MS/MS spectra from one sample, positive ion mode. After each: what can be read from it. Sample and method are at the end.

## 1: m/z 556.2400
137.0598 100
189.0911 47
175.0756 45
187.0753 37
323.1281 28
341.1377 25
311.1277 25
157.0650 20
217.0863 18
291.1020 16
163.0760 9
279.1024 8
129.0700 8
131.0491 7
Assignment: C26H34O12, [M+NH4]+, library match (level 2). SMILES COc1cc(C(O)C2COC(c3ccc(OC4OC(CO)C(O)C(O)C4O)c(OC)c3)C2CO)ccc1O No standard was run, so an isomer is possible. Class: Lignan glycosides. Retention time: 102 s.
Peaks: 137.0598: C8H9O2+; 157.0650: C11H9O+; 163.0760: C10H11O2+; 175.0756: C11H11O2+; 187.0753: C12H11O2+; 189.0911: C12H13O2+; 217.0863: C13H13O3+; 279.1024: C18H15O3+; 291.1020: C19H15O3+

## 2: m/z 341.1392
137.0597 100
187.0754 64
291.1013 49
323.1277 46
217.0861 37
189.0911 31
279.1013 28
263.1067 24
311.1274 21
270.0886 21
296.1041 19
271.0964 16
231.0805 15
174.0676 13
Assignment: The ion is C20H21O5+. (p = 1.00). Retention time: 114 s.
Peaks: 137.0597: C8H9O2+; 174.0676: C11H10O2+•; 187.0754: C12H11O2+; 189.0911: C12H13O2+; 217.0861: C13H13O3+; 231.0805: C17H11O+; 263.1067: C18H15O2+ loss of C2H6O3; 270.0886: C16H14O4+•; 271.0964: C16H15O4+ loss of C4H6O; 279.1013: C18H15O3+ loss of C2H6O2; 291.1013: C19H15O3+ loss of CH6O2; 296.1041: C18H16O4+•; 311.1274: C19H19O4+ loss of CH2O; 323.1277: C20H19O4+ loss of H2O

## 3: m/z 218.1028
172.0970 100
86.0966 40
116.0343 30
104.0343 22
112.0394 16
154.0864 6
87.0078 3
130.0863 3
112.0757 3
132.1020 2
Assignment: Likely formula C9H15NO5 ([M+H]+, ion C9H16NO5+). Class: Carboxylic acids and derivatives. (p = 1.00). Retention time: 116 s.
Chance of each structure for C9H15NO5 [M+H]+: 0.20 2-[(2-carboxyacetyl)amino]-4-methylpentanoic acid, CC(C)CC(NC(=O)CC(=O)O)C(=O)O (in silico); 0.80 other
Peaks: 86.0966: C5H12N+; 104.0343: C3H6NO3+; 112.0394: C5H6NO2+; 116.0343: C4H6NO3+; 154.0864: C8H12NO2+ loss of CH2O2 + H2O; 172.0970: C8H14NO3+ loss of CH2O2

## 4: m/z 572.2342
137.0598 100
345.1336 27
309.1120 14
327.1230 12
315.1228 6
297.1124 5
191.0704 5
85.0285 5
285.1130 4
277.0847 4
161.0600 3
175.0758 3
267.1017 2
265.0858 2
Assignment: Likely formula C26H34O13 ([M+NH4]+, ion C26H38NO13+). (p = 1.00). Retention time: 98 s.
Chance of each structure for C26H34O13 [M+NH4]+: 0.06 COc1cc(C2OCC(O)(Cc3ccc(OC4OC(CO)C(O)C(O)C4O)c(OC)c3)C2(O)CO)ccc1O; 0.04 COc1cc(CC2(O)COC(c3ccc(OC4OC(CO)C(O)C(O)C4O)c(OC)c3)C2(O)CO)ccc1O; 0.90 other
Peaks: 85.0285: C4H5O2+; 137.0598: C8H9O2+; 191.0704: C11H11O3+; 285.1130: C17H17O4+; 297.1124: C18H17O4+; 309.1120: C19H17O4+; 315.1228: C18H19O5+; 345.1336: C19H21O6+

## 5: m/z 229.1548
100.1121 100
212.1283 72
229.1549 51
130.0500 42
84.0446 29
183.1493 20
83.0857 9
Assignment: Likely formula C11H20N2O3 ([M+H]+, ion C11H21N2O3+). Class: Carboxylic acids and derivatives. (p = 0.99). Retention time: 91 s.
Chance of each structure for C11H20N2O3 [M+H]+: 0.49 2-amino-5-(cyclohexylamino)-5-oxopentanoic acid, NC(CCC(=O)NC1CCCCC1)C(=O)O; 0.51 other
Peaks: 83.0857: C6H11+; 84.0446: C4H6NO+; 100.1121: C6H14N+; 130.0500: C5H8NO3+ loss of C6H13N; 183.1493: C10H19N2O+ loss of CH2O2; 212.1283: C11H18NO3+ loss of NH3; 229.1549: precursor

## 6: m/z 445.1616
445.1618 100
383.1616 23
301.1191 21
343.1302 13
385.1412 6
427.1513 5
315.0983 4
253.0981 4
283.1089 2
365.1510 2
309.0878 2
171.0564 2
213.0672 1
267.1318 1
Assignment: Likely formula C17H30N2O8S ([M+Na]+, ion C17H30N2NaO8S+). This ion alone may not settle the call. (p = 0.92). Retention time: 117 s.
Peaks: 253.0981: C10H18N2NaO2S+; 283.1089: C11H20N2NaO3S+; 309.0878: C12H18N2NaO4S+; 315.0983: C11H20N2NaO5S+; 343.1302: C13H24N2NaO5S+; 365.1510: C16H26N2NaO4S+ loss of CH4O4; 383.1616: C16H28N2NaO5S+ loss of CH2O3; 385.1412: C15H26N2NaO6S+ loss of C2H4O2; 427.1513: C17H28N2NaO7S+ loss of H2O; 445.1618: precursor

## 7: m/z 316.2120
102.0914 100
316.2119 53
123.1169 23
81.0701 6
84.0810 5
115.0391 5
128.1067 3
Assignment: Likely formula C16H29NO5 ([M+H]+, ion C16H30NO5+). Class: Fatty Acyls. (p = 0.91). Retention time: 106 s.
Chance of each structure for C16H29NO5 [M+H]+: 0.11 COC(=O)CCC(=O)OCCN1C(C)(C)CC(O)CC1(C)C; 0.03 CC1(C)CC(OC(=O)CCCC(=O)O)CC(C)(C)N1CCO (in silico); 0.03 COC(=O)CCC(=O)OC1CC(C)(C)N(CCO)C(C)(C)C1 (in silico); 0.83 other
Peaks: 81.0701: C6H9+; 84.0810: C5H10N+; 102.0914: C5H12NO+; 115.0391: C5H7O3+; 123.1169: C9H15+; 316.2119: precursor

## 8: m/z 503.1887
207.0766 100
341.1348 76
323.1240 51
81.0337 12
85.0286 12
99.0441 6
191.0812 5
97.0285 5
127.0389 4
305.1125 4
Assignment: Likely formula C21H30N2O12 ([M+H]+, ion C21H31N2O12+). (p = 0.94). Retention time: 104 s.
Peaks: 81.0337: C5H5O+; 85.0286: C4H5O2+; 97.0285: C5H5O2+; 99.0441: C5H7O2+; 127.0389: C6H7O3+; 191.0812: C10H11N2O2+; 207.0766: C10H11N2O3+; 305.1125: C15H17N2O5+; 323.1240: C15H19N2O6+; 341.1348: C15H21N2O7+

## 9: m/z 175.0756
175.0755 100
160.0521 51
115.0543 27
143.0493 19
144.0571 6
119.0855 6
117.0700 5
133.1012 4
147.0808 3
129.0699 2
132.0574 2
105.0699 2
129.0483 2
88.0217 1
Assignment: The ion is C11H11O2+. (p = 1.00). Retention time: 115 s.
Peaks: 115.0543: C9H7+ loss of C2H4O2; 117.0700: C9H9+ loss of C2H2O2; 119.0855: C9H11+ loss of C2O2; 143.0493: C10H7O+ loss of CH4O; 144.0571: C10H8O+•; 147.0808: C10H11O+ loss of CO; 160.0521: C10H8O2+•; 175.0755: precursor

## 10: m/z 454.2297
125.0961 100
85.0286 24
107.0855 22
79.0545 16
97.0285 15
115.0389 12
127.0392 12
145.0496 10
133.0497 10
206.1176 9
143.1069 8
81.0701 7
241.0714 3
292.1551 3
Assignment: Likely formula C19H32O11 ([M+NH4]+, ion C19H36NO11+). Class: Fatty Acyls. (p = 0.96). Retention time: 105 s.
Chance of each structure for C19H32O11 [M+NH4]+: 0.15 CC(=O)CCC=C(C)COC1OC(COC2OCC(O)(CO)C2O)C(O)C(O)C1O (in silico); 0.85 other
Peaks: 79.0545: C6H7+; 81.0701: C6H9+; 85.0286: C4H5O2+; 97.0285: C5H5O2+; 107.0855: C8H11+; 115.0389: C5H7O3+; 125.0961: C8H13O+; 127.0392: C6H7O3+; 133.0497: C5H9O4+; 143.1069: C8H15O2+; 145.0496: C6H9O4+; 206.1176: C12H16NO2+

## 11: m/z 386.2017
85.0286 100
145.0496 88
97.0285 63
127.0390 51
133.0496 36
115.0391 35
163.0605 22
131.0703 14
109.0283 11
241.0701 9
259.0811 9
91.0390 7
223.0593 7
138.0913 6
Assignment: Likely formula C15H28O10 ([M+NH4]+, ion C15H32NO10+). (p = 1.00). Retention time: 96 s.
Chance of each structure for C15H28O10 [M+NH4]+: 0.07 CCCCOC1OC(COC2OCC(O)C(O)C2O)C(O)C(O)C1O (in silico); 0.05 CCC(C)OC1OC(COC2OCC(O)C(O)C2O)C(O)C(O)C1O (in silico); 0.04 CC(C)COC1OC(COC2OCC(O)C(O)C2O)C(O)C(O)C1O (in silico); 0.84 other
Peaks: 85.0286: C4H5O2+; 91.0390: C3H7O3+; 97.0285: C5H5O2+; 109.0283: C6H5O2+; 115.0391: C5H7O3+; 127.0390: C6H7O3+; 131.0703: C6H11O3+; 133.0496: C5H9O4+; 145.0496: C6H9O4+; 163.0605: C6H11O5+

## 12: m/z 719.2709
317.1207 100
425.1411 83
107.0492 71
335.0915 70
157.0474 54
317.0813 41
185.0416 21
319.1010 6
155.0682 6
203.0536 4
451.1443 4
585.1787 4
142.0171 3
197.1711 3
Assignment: Unassigned. Retention time: 90 s.

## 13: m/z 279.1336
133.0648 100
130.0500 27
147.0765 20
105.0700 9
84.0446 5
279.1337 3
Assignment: Likely formula C14H18N2O4 ([M+H]+, ion C14H19N2O4+). Class: Carboxylic acids and derivatives. (p = 0.97). Retention time: 96 s.
Chance of each structure for C14H18N2O4 [M+H]+: 0.08 NC(=O)CCC(NCC=Cc1ccc(O)cc1)C(=O)O (in silico); 0.05 NC(CCC(=O)NC1CCOc2ccccc21)C(=O)O (in silico); 0.87 other
Peaks: 84.0446: C4H6NO+; 105.0700: C8H9+; 130.0500: C5H8NO3+; 133.0648: C9H9O+; 147.0765: C5H11N2O3+; 279.1337: precursor

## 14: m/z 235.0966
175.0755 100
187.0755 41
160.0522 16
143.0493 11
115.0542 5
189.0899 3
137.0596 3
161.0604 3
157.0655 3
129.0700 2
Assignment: The ion is C13H15O4+. (p = 1.00). Retention time: 115 s.
Chance of each structure for C13H16O5 [M+H-H2O]+: 0.11 COc1cc(C2OCC3C(O)OCC23)ccc1O (in silico); 0.89 other
Peaks: 115.0542: C9H7+; 143.0493: C10H7O+ loss of C3H8O3; 160.0522: C10H8O2+•; 175.0755: C11H11O2+ loss of C2H4O2; 187.0755: C12H11O2+ loss of CH4O2

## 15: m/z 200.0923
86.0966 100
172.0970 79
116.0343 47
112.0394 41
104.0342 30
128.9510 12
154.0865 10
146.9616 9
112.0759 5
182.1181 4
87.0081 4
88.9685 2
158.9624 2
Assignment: The ion is C9H14NO4+. Class: Carboxylic acids and derivatives. (p = 1.00). Retention time: 117 s.
Peaks: 86.0966: C5H12N+; 104.0342: C3H6NO3+ loss of C6H8O; 112.0394: C5H6NO2+ loss of C4H8O2; 112.0759: C6H10NO+ loss of C3H4O3; 116.0343: C4H6NO3+ loss of C5H8O; 154.0865: C8H12NO2+ loss of CH2O2; 172.0970: C8H14NO3+ loss of CO

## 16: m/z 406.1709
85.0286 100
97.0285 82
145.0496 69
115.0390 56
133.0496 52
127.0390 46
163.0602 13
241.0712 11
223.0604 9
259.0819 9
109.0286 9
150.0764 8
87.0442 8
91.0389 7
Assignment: Likely formula C17H24O10 ([M+NH4]+, ion C17H28NO10+). (p = 0.99). Retention time: 94 s.
Chance of each structure for C17H24O10 [M+NH4]+: 0.43 OC1COC(OCC2OC(Oc3ccccc3)C(O)C(O)C2O)C(O)C1O; 0.22 OCC1OC(OCC2OC(Oc3ccccc3)C(O)C(O)C2O)C(O)C1O; 0.04 OCC1(O)COC(OCC2OC(Oc3ccccc3)C(O)C(O)C2O)C1O; 0.31 other
Peaks: 85.0286: C4H5O2+; 87.0442: C4H7O2+; 91.0389: C3H7O3+; 97.0285: C5H5O2+; 109.0286: C6H5O2+; 115.0390: C5H7O3+; 127.0390: C6H7O3+; 133.0496: C5H9O4+; 145.0496: C6H9O4+; 150.0764: C5H12NO4+; 163.0602: C6H11O5+; 223.0604: C11H11O5+; 241.0712: C11H13O6+; 259.0819: C11H15O7+

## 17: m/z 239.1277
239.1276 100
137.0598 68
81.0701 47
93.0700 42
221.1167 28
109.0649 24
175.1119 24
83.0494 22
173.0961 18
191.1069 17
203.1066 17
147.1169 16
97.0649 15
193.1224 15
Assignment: Likely formula C13H18O4 ([M+H]+, ion C13H19O4+). (p = 0.76). Retention time: 100 s.
Peaks: 81.0701: C6H9+; 83.0494: C5H7O+; 93.0700: C7H9+; 97.0649: C6H9O+; 109.0649: C7H9O+; 137.0598: C8H9O2+; 147.1169: C11H15+ loss of C2H4O4; 173.0961: C12H13O+ loss of CH6O3; 175.1119: C12H15O+ loss of CH2O2 + H2O; 191.1069: C12H15O2+ loss of CH4O2; 193.1224: C12H17O2+ loss of CH2O2; 203.1066: C13H15O2+ loss of 2 H2O; 221.1167: C13H17O3+ loss of H2O; 239.1276: precursor

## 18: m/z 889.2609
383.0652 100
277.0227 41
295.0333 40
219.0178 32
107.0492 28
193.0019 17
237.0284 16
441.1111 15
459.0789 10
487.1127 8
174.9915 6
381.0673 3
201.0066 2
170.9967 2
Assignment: Unknown. Retention time: 95 s.

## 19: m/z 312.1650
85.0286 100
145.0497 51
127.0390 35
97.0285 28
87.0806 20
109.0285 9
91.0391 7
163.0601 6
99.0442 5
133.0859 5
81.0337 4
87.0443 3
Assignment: Likely formula C12H22O8 ([M+NH4]+, ion C12H26NO8+). (p = 1.00). Retention time: 89 s.
Peaks: 85.0286: C4H5O2+; 87.0806: C5H11O+; 91.0391: C3H7O3+; 97.0285: C5H5O2+; 99.0442: C5H7O2+; 109.0285: C6H5O2+; 127.0390: C6H7O3+; 133.0859: C6H13O3+; 145.0497: C6H9O4+; 163.0601: C6H11O5+

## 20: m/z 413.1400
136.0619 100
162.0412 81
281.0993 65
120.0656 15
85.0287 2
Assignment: Level 2: N6-Threonylcarbamoyladenosine | C15H20N6O8 | [M+H]+ | CC(O)C(NC(=O)Nc1ncnc2c1ncn2C1OC(CO)C(O)C1O)C(=O)O. Retention time: 100 s.
Peaks: 85.0287: C4H5O2+; 120.0656: C4H10NO3+ (piece *NC(C(=O)O)C(C)O); 136.0619: C5H6N5+ protonated adenine; 162.0412: C6H4N5O+; 281.0993: C10H13N6O4+ (piece *n1cnc2c(NC(=O)NC(C(=O)O)C(C)O)ncnc21)

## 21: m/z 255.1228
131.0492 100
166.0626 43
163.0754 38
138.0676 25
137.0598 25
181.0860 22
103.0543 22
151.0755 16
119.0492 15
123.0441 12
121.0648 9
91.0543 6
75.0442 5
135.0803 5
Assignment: The ion is C13H19O5+. (p = 0.98). Retention time: 108 s.
Peaks: 75.0442: C3H7O2+; 91.0543: C7H7+; 103.0543: C8H7+; 119.0492: C8H7O+; 121.0648: C8H9O+; 123.0441: C7H7O2+; 131.0492: C9H7O+; 135.0803: C9H11O+; 137.0598: C8H9O2+; 138.0676: C8H10O2+•; 151.0755: C9H11O2+; 163.0754: C10H11O2+ loss of C3H8O3; 166.0626: C9H10O3+•; 181.0860: C10H13O3+ loss of C3H6O2

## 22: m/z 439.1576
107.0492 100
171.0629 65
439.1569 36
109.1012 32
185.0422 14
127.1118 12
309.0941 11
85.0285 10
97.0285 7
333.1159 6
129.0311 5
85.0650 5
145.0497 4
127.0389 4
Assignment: Likely formula C19H28O10 ([M+Na]+, ion C19H28NaO10+). Class: Organooxygen compounds. (p = 0.96). Retention time: 114 s.
Chance of each structure for C19H28O10 [M+Na]+: 0.30 CCC(C)(O)C(O)C(=O)OCc1ccc(OC2OC(CO)C(O)C(O)C2O)cc1; 0.03 CCC(O)(C(=O)OCc1ccc(OC2OC(CO)C(O)C(O)C2O)cc1)C(C)O (in silico); 0.67 other
Peaks: 85.0285: C4H5O2+; 85.0650: C5H9O+; 97.0285: C5H5O2+; 107.0492: C7H7O+; 109.1012: C8H13+; 127.1118: C8H15O+; 129.0311: C7H6NaO+; 145.0497: C6H9O4+; 171.0629: C6H12NaO4+; 185.0422: C6H10NaO5+; 309.0941: C13H18NaO7+; 333.1159: C12H22NaO9+; 439.1569: precursor

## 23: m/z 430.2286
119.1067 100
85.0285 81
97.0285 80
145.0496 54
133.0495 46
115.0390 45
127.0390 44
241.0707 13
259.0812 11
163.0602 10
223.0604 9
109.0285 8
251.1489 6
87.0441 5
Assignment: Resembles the [M+NH4]+ spectrum of 3-Hexenylvicianoside (CCC=CCCOC1OC(COC2OCC(O)C(O)C2O)C(O)C(O)C1O, m/z 412.2177); the precursor differs by +H2O. That gives C17H36NO11+. Treat the relationship as a lead only. Retention time: 118 s.
Peaks: 85.0285: C4H5O2+; 87.0441: C4H7O2+; 97.0285: C5H5O2+; 109.0285: C6H5O2+; 115.0390: C5H7O3+; 119.1067: C6H15O2+; 127.0390: C6H7O3+; 133.0495: C5H9O4+; 145.0496: C6H9O4+; 163.0602: C6H11O5+; 223.0604: C11H11O5+; 251.1489: C11H23O6+

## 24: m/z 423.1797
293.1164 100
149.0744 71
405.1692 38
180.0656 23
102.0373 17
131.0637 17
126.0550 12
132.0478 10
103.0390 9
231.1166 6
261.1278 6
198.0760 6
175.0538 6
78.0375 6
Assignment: Likely formula C17H30N2O8S ([M+H]+, ion C17H31N2O8S+). (p = 0.99). Retention time: 118 s.
Chance of each structure for C17H30N2O8S [M+H]+: 0.11 CC(C)(CO)C(O)C(=O)NCCC(=O)NCCSC(=O)CC(O)CCC(=O)O; 0.05 CC(O)(CC(=O)O)CC(=O)SCCNC(=O)CCNC(=O)C(O)C(C)(C)CO (in silico); 0.84 other
Peaks: 78.0375: C2H8NS+; 102.0373: C4H8NS+; 103.0390: C4H7O3+; 126.0550: C6H8NO2+; 131.0637: C5H11N2S+; 132.0478: C5H10NOS+; 149.0744: C5H13N2OS+; 180.0656: C9H10NO3+; 198.0760: C9H12NO4+; 231.1166: C10H19N2O2S+; 261.1278: C11H21N2O3S+; 293.1164: C11H21N2O5S+; 405.1692: C17H29N2O7S+ loss of H2O

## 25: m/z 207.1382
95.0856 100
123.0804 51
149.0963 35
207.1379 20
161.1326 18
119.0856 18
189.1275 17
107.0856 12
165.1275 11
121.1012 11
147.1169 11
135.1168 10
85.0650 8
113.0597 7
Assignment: The ion is C13H19O2+. (p = 1.00). Retention time: 117 s.
Peaks: 85.0650: C5H9O+; 95.0856: C7H11+; 107.0856: C8H11+; 113.0597: C6H9O2+ loss of C7H10; 119.0856: C9H11+ loss of C4H8O2; 121.1012: C9H13+ loss of C4H6O2; 123.0804: C8H11O+ loss of C5H8O; 135.1168: C10H15+ loss of C3H4O2; 147.1169: C11H15+ loss of C2H4O2; 149.0963: C10H13O+ loss of C3H6O; 161.1326: C12H17+ loss of CH2O2; 165.1275: C11H17O+ loss of C2H2O; 189.1275: C13H17O+ loss of H2O; 207.1379: precursor

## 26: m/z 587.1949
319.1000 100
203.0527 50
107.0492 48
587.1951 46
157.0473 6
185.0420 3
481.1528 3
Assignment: Likely formula C24H36O15 ([M+Na]+, ion C24H36NaO15+). Class: Fatty Acyls. (p = 0.97). Retention time: 92 s.
Chance of each structure for C24H36O15 [M+Na]+: 0.45 CC(C)(OC1OC(CO)C(O)C(O)C1O)C(O)C(=O)OCc1ccc(OC2OC(CO)C(O)C(O)C2O)cc1; 0.03 CC(C)(O)C(OC1OC(CO)C(O)C(O)C1O)C(=O)OCc1ccc(OC2OC(CO)C(O)C(O)C2O)cc1 (in silico); 0.52 other
Peaks: 107.0492: C7H7O+; 157.0473: C5H10NaO4+; 203.0527: C6H12NaO6+; 319.1000: C11H20NaO9+; 587.1951: precursor

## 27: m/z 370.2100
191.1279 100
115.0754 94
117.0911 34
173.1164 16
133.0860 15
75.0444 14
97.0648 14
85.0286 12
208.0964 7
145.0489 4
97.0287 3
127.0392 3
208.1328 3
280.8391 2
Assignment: Likely formula C15H28O9 ([M+NH4]+, ion C15H32NO9+). (p = 0.94). Retention time: 89 s.
Peaks: 75.0444: C3H7O2+; 85.0286: C4H5O2+; 97.0648: C6H9O+; 115.0754: C6H11O2+; 117.0911: C6H13O2+; 133.0860: C6H13O3+; 173.1164: C9H17O3+; 191.1279: C9H19O4+

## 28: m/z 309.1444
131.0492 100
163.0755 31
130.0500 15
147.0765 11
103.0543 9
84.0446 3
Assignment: [M+H]+ of C15H20N2O5; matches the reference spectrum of COc1cc(C=CCNC(CCC(N)=O)C(=O)O)ccc1O. Retention time: 100 s.
Peaks: 84.0446: C4H6NO+; 103.0543: C8H7+; 130.0500: C5H8NO3+ (piece *C(CCC(N)=O)C(=O)O); 131.0492: C9H7O+; 147.0765: C5H11N2O3+ (piece *NC(CCC(N)=O)C(=O)O); 163.0755: C10H11O2+ (piece *CC=Cc1ccc(O)c(OC)c1)

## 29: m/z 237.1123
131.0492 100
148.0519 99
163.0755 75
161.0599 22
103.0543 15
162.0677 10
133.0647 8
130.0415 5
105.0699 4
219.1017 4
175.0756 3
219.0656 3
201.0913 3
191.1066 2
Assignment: The ion is C13H17O4+. (p = 1.00). Retention time: 109 s.
Peaks: 103.0543: C8H7+; 105.0699: C8H9+; 131.0492: C9H7O+; 133.0647: C9H9O+; 148.0519: C9H8O2+•; 161.0599: C10H9O2+ loss of C3H8O2; 163.0755: C10H11O2+ loss of C3H6O2

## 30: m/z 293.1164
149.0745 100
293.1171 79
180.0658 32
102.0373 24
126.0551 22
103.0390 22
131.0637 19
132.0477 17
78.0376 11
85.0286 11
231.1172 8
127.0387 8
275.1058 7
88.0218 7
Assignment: The ion is C11H21N2O5S+. (p = 0.91). Retention time: 119 s.
Peaks: 78.0376: C2H8NS+; 85.0286: C4H5O2+; 88.0218: C3H6NS+; 102.0373: C4H8NS+; 103.0390: C4H7O3+; 126.0551: C6H8NO2+; 127.0387: C6H7O3+; 131.0637: C5H11N2S+; 132.0477: C5H10NOS+; 149.0745: C5H13N2OS+; 180.0658: C9H10NO3+; 231.1172: C10H19N2O2S+ loss of CH2O3; 275.1058: C11H19N2O4S+ loss of H2O; 293.1171: precursor

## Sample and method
Species: Cucumis melo
Acquired on: Q Exactive
Material: root
Treatment: Pseudomonas 1606 and 3610 together
Data set: bacterized plants
MassIVE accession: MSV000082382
